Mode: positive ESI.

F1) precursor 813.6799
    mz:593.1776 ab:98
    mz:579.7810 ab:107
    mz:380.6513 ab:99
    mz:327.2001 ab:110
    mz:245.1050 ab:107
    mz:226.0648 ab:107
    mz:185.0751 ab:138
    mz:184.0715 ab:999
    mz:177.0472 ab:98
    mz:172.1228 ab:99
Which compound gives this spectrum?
Lipid: SM 42:2;O2 (C47H93N2O6P, [M+H]+). Only the total of carbons and double bonds is known. Observed at 2.3 min.
Peak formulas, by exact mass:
184.0715: C5H15NO4P+

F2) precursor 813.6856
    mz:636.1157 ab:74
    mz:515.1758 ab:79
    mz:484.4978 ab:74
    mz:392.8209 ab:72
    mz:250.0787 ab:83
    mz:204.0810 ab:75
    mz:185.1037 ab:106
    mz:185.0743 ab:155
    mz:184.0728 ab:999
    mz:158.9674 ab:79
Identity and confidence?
Fragments are those of a sphingomyelin. Mass fits SM 42:2;O2, C47H93N2O6P, as [M+H]+. Observed at 3.5 min.
Peak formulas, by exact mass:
204.0810: C15H10N+
185.1037: C5H18N2O3P+
184.0728: C5H15NO4P+

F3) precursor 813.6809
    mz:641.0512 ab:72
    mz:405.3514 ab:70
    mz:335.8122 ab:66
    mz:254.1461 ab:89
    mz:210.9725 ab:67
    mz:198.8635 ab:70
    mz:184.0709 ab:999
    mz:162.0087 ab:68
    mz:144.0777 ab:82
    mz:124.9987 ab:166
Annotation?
Lipid: SM 42:2;O2 (C47H93N2O6P, [M+H]+). Only the total of carbons and double bonds is known. Observed at 6.4 min.

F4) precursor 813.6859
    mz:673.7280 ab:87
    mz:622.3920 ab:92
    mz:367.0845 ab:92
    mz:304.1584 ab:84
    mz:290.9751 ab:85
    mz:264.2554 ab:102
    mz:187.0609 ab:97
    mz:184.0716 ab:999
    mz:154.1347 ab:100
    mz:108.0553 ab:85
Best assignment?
sphingomyelin; SM 42:2;O2; C47H93N2O6P; [M+H]+. Observed at 10.4 min.
Peak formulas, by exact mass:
673.7280: C46H93N2+ (loss of CHO6P)
184.0716: C5H15NO4P+

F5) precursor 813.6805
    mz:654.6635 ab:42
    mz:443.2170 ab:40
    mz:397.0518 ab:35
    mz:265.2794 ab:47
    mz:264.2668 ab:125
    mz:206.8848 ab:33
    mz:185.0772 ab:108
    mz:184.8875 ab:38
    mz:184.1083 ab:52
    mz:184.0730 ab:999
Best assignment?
[M+H]+ of SM 42:2;O2, C47H93N2O6P (rule-based lipid annotation). Observed at 11.0 min.
Peak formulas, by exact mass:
264.2668: C18H34N+
184.1083: C6H19NO3P+
184.0730: C5H15NO4P+

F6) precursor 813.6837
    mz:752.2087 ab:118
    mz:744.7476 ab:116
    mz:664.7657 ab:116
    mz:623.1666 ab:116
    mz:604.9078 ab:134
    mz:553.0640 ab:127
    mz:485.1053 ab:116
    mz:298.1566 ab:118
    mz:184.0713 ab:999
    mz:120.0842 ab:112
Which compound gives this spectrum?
Fragments are those of a sphingomyelin. Mass fits SM 42:2;O2, C47H93N2O6P, as [M+H]+. Sum composition; the individual chains are not resolved. Observed at 11.6 min.
Peak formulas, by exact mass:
184.0713: C5H15NO4P+

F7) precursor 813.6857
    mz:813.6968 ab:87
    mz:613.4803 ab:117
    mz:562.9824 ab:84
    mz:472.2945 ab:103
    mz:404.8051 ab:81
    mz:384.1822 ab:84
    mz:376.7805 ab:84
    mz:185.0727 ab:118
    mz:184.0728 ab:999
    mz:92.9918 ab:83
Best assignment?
sphingomyelin; SM 42:2;O2; C47H93N2O6P; [M+H]+. Observed at 14.4 min.
Peak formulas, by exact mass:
184.0728: C5H15NO4P+

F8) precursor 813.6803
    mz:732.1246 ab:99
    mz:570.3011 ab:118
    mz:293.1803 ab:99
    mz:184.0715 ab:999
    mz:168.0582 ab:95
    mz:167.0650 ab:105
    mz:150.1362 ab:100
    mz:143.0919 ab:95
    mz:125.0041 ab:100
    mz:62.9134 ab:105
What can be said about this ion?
sphingomyelin; SM 42:2;O2; C47H93N2O6P; [M+H]+. Observed at 15.5 min.
Peak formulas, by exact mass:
184.0715: C5H15NO4P+

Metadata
Source: Homo sapiens
Instrument: maXis
Study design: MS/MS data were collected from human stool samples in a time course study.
Material: stool
Method: maXis instrument, MS/MS
Dataset: Human Stool Study from Human Stool
Tags: Human, Time Course, Stool
